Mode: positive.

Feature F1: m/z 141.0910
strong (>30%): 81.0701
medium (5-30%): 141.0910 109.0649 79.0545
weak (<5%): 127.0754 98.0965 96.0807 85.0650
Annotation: Composition C8H13O2+; not identified further. Estimated probability 1.00. Eluted at 3.7 min.
Peak assignments: 79.0545 C6H7+; 81.0701 C6H9+; 109.0649 C7H9O+; 141.0910 C8H13O2+ (precursor)

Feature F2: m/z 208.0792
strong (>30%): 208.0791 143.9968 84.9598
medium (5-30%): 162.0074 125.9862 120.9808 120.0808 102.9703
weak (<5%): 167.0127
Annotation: Unassigned. Eluted at 3.8 min.

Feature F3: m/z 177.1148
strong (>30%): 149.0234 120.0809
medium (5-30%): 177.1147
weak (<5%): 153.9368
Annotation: Unassigned. Eluted at 4.1 min.

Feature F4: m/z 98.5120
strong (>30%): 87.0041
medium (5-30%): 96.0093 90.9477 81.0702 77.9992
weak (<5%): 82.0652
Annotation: No annotation. Eluted at 4.3 min.

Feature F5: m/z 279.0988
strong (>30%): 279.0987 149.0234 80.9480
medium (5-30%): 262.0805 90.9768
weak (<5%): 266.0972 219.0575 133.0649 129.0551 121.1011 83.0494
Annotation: Unknown. Eluted at 4.6 min.

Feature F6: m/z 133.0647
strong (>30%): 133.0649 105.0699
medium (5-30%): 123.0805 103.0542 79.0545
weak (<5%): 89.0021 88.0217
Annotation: Composition C9H9O+; not identified further. Class: Benzene and substituted derivatives. Estimated probability 1.00. Eluted at 4.6 min.
Peak assignments: 79.0545 C6H7+; 103.0542 C8H7+; 105.0699 C8H9+; 133.0649 C9H9O+ (precursor)

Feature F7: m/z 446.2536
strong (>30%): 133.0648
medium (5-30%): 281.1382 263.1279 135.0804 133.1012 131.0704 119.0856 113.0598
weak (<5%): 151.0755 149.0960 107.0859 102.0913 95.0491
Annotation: Composition C25H36NO6+; not identified further. Estimated probability 0.99. Eluted at 4.8 min.
Peak assignments: 113.0598 C6H9O2+; 119.0856 C9H11+; 131.0704 C6H11O3+; 133.0648 C9H9O+; 133.1012 C10H13+; 135.0804 C9H11O+; 263.1279 C15H19O4+; 281.1382 C15H21O5+

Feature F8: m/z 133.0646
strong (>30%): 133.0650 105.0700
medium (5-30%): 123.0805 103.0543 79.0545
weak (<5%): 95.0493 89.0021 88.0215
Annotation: Composition C9H9O+; not identified further. Class: Benzene and substituted derivatives. Estimated probability 1.00. Eluted at 4.9 min.
Peak assignments: 79.0545 C6H7+; 103.0543 C8H7+; 105.0700 C8H9+; 133.0650 C9H9O+ (precursor)

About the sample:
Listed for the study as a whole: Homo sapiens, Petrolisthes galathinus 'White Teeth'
Mass spectrometer: Q Exactive
Sample metadata: extract: methanol-water (1:1); method: C18 reverse phase, ESI positive, Q Exactive
Project: phase2 1000 teeth
